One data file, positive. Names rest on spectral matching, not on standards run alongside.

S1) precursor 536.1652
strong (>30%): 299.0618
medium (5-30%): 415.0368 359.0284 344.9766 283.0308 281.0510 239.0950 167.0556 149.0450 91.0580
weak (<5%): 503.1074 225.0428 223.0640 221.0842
Not annotated. Retention 11.7 min.

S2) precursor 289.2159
strong (>30%): 289.2160 [precursor] 257.1897 [C18H25O+ (CH4O lost)] 215.1794 [C16H23+ (C3H6O2 lost)] 173.1326 [C13H17+] 145.1011 [C11H13+] 133.1012 [C10H13+] 119.0858 [C9H11+] 105.0702 [C8H9+] 81.0705 [C6H9+]
medium (5-30%): 271.2057 [C19H27O+ (H2O lost)] 239.1792 [C18H23+ (CH6O2 lost)] 229.1940 213.1632 [C16H21+ (C3H8O2 lost)] 175.1483 [C13H19+] 169.1017 161.1324 [C12H17+] 159.1166 [C12H15+] 147.1171 [C11H15+] 135.1166 [C10H15+] 131.0854 [C10H11+] 121.1013 [C9H13+] 117.0702 [C9H9+] 109.1014 [C8H13+] 107.0856 [C8H11+] 95.0858 [C7H11+] 93.0703 [C7H9+] 91.0548 [C7H7+] 79.0551 [C6H7+]
Composition C19H29O2+; not identified further. Confidence 1.00. Retention 11.1 min.

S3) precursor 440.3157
strong (>30%): 161.1326 [C12H17+] 145.1012 [C11H13+] 133.1013 [C10H13+] 131.0857 [C10H11+] 121.1013 [C9H13+] 119.0858 [C9H11+] 117.0702 [C9H9+] 107.0859 [C8H11+] 105.0703 [C8H9+] 95.0862 [C7H11+] 93.0704 [C7H9+] 91.0547 [C7H7+] 81.0705 [C6H9+] 79.0549 [C6H7+]
medium (5-30%): 183.1172 [C14H15+] 173.1333 [C13H17+] 171.1161 [C13H15+] 169.1011 [C13H13+] 159.1170 [C12H15+] 157.1019 [C12H13+] 155.0858 [C12H11+] 147.1169 [C11H15+] 143.0857 [C11H11+] 141.0701 [C11H9+] 133.0651 [C9H9O+] 129.0698 [C10H9+] 109.1016 [C8H13+] 95.0496 [C6H7O+]
Composition C28H42NO3+; not identified further. Confidence 1.00. Retention 10.9 min.

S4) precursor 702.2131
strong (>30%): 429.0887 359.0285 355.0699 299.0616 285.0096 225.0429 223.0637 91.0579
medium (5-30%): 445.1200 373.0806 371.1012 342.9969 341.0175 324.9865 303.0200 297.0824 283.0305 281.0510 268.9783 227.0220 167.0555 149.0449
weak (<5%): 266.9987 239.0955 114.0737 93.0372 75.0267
No confident match or formula. Retention 11.8 min.

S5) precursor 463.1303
strong (>30%): 299.0618 [C16H13NO3S+•] 225.0430 223.0638
medium (5-30%): 355.0699 [C19H10F3N2O2+] 297.0825 [C20H10FN2+] 285.0096 283.0304 [C15H9NO3S+•] 281.0511 227.0222 167.0555 149.0450 91.0581 [C4H11S+]
weak (<5%): 359.0287 268.9786
Level 2: C23H25F3N2O5S | [M+H-2H2O]+ | CC1CN(c2ccc(OC(F)(F)F)cc2)CC(C)N1S(=O)(=O)c1cccc2c1CC(C(=O)O)C2. Retention 10.9 min.

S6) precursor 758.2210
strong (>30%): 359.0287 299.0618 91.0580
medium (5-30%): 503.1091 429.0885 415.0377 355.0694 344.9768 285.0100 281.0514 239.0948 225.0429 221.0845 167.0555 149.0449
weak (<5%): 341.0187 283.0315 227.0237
Not annotated. Retention 11.2 min.

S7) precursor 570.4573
strong (>30%): 371.2277 [C16H35O9+] 133.0861 [C6H13O3+] 89.0603 [C4H9O2+]
medium (5-30%): 177.1122 [C8H17O4+]
weak (<5%): 327.2016 283.1752 [C12H27O7+] 221.1380 87.0447
Ion C29H64NO9+, likely [M+NH4]+ of C29H60O9; structure open. Confidence 0.96. Retention 11.0 min.
Possible structures for C29H60O9 [M+NH4]+ (probability): CCCCCCCCCCCC(C)OCCOCCOCCOCCOCCOCCOCCOCCO 26% | CCCCCCCCCCCCCOCCOCCOCCOCCOCCOCCOCCOCCO 14% | CCCCCCCCCCC(CC)OCCOCCOCCOCCOCCOCCOCCOCCO (in silico) 4% | CCCCCCC(CCCCCC)OCCOCCOCCOCCOCCOCCOCCOCCO (in silico) 3% | other 53%

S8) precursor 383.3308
strong (>30%): 383.3312 [precursor] 111.1173 [C8H15+] 109.0653 [C7H9O+] 97.0654 [C6H9O+]
medium (5-30%): 365.3209 [C27H41+ (H2O lost)] 327.1979 271.2058 [C19H27O+] 253.1956 [C19H25+] 121.1017 [C9H13+] 119.0856 [C9H11+] 109.1014 [C8H13+] 95.0864 [C7H11+] 83.0498 [C5H7O+] 81.0705 [C6H9+]
weak (<5%): 365.2496 323.1979 312.7602 255.2119 [C19H27+] 161.1328 [C12H17+] 143.0874 137.1320 [C10H17+] 133.1016 [C10H13+] 123.1180 [C9H15+] 123.0805 [C8H11O+] 107.0862 [C8H11+] 93.0704 [C7H9+] 83.0863 [C6H11+] 79.0549 [C6H7+]
Composition C27H43O+; not identified further. Class: Steroids and steroid derivatives. Confidence 1.00. Retention 11.3 min.

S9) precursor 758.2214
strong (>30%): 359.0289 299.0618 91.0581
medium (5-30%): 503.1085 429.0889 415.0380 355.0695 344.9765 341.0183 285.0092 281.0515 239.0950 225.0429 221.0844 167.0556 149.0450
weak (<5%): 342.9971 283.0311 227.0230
No annotation. Retention 11.3 min.

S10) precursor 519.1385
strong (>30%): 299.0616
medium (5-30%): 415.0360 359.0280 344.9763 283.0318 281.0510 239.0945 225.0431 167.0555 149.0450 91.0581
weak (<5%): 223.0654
Unknown. Retention 11.2 min.

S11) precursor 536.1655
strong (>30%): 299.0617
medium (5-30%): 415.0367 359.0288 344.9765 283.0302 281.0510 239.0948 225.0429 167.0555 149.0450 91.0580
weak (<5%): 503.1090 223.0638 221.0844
No annotation. Retention 11.6 min.

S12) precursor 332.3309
strong (>30%): 332.3312 [precursor] 91.0548 [C7H7+]
medium (5-30%): 240.2686 [C16H34N+ (C7H8 lost)]
weak (<5%): 278.1616
Composition C23H42N+; not identified further. Class: Benzene and substituted derivatives. Confidence 1.00. Retention 10.9 min.

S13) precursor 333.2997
strong (>30%): 151.0966 [C6H15O4+] 91.0547 [C7H7+] 89.0603
medium (5-30%): 241.2718 240.2684 171.1171 161.0960 145.1012 133.1016 [C10H13+] 133.0861 131.0857 119.0857 [C9H11+] 117.0702 109.1014 [C8H13+] 107.0861 [C8H11+] 107.0705 [C4H11O3+] 105.0701 [C8H9+] 99.0446 [C5H7O2+] 95.0860 [C7H11+] 93.0703 [C7H9+] 92.0581 85.1017 [C6H13+] 81.0705 [C6H9+] 79.0548 [C6H7+]
weak (<5%): 191.1427 173.1319 129.0702 122.9787
Ion C19H41O4+, likely [M+H]+ of C19H40O4; structure open. Class: Organooxygen compounds. Confidence 0.94. Retention 11.0 min.
Possible structures for C19H40O4 [M+H]+ (probability): 2-[2-(2-tridecoxyethoxy)ethoxy]ethanol, CCCCCCCCCCCCCOCCOCCOCCO 51% | other 49%

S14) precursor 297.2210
strong (>30%): 297.2227 [precursor] 201.1273 [C14H17O+ (C7H12 lost)] 189.1275 [C13H17O+] 173.0959 [C12H13O+] 161.0959 [C11H13O+] 159.1167 [C12H15+] 149.1324 [C11H17+] 149.0961 [C10H13O+] 145.1010 [C11H13+] 133.1013 [C10H13+] 133.0651 [C9H9O+] 131.0856 [C10H11+] 129.0701 [C10H9+] 121.1014 [C9H13+] 119.0858 [C9H11+] 117.0701 [C9H9+] 111.0807 [C7H11O+] 109.1015 [C8H13+] 107.0859 [C8H11+] 105.0702 [C8H9+] 95.0859 [C7H11+] 93.0705 [C7H9+] 91.0547 [C7H7+] 81.0705 [C6H9+] 79.0549 [C6H7+]
medium (5-30%): 159.0810 [C11H11O+] 157.1018 [C12H13+] 143.0853 [C11H11+]
Composition C21H29O+; not identified further. Confidence 0.99. Retention 11.1 min.

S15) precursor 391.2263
strong (>30%): 391.2266 [precursor] 149.0234 [C8H5O3+]
medium (5-30%): 251.0467 167.0339
weak (<5%): 373.2166 345.2206 [C25H29O+ (CH2O2 lost)] 329.2238 317.1901 [C23H25O+ (C3H6O2 lost)] 301.1587 277.1587 [C20H21O+] 219.1016 173.0960 171.1167 133.1013 119.0860 109.1016 81.0705
Best ion formula, uncertain: C26H31O3+. Confidence 0.88. Retention 11.1 min.

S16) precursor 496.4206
strong (>30%): 283.1753 [C12H27O7+] 133.0861 89.0603
medium (5-30%): 195.1234 [C8H19O5+] 177.1124
weak (<5%): 239.1483 [C10H23O6+]
Ion C26H58NO7+, likely [M+NH4]+ of C26H54O7; structure open. Confidence 0.92. Retention 11.2 min.
Possible structures for C26H54O7 [M+NH4]+ (probability): 3,6,9,12,15,18-Hexaoxadotriacontan-1-ol, CCCCCCCCCCCCCCOCCOCCOCCOCCOCCOCCO 30% | CCCCCCCCCCCCC(C)OCCOCCOCCOCCOCCOCCO (in silico) 7% | other 63%

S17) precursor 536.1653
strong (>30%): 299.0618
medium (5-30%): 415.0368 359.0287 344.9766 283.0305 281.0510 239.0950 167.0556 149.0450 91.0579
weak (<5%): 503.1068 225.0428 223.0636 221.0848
Unassigned. Retention 11.8 min.

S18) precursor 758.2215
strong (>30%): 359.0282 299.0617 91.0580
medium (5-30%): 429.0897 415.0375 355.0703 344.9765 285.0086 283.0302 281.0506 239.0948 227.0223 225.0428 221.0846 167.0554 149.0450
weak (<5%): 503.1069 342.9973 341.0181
Unassigned. Retention 11.0 min.

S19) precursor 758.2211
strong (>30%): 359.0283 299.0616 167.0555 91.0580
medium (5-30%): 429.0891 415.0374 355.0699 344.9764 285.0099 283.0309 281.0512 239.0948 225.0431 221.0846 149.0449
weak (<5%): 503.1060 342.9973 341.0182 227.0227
No confident match or formula. Retention 11.1 min.

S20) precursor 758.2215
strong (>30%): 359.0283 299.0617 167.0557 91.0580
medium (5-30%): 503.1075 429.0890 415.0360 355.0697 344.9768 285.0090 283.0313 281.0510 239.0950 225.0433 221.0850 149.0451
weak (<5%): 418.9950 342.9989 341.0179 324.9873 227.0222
Unknown. Retention 11.4 min.

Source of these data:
Source given for the study: Lingulodinium
Instrument: Q Exactive
Study design: Environmental metabolomics of seawater dissolved organic matter and sea spray aerosol collected during a spring dinoflagellate red tide at a coastal pier. Samples were taken on successive days to follow changes over the bloom.
Setting: coastal pier, red tide bloom
Method: positive mode
Material: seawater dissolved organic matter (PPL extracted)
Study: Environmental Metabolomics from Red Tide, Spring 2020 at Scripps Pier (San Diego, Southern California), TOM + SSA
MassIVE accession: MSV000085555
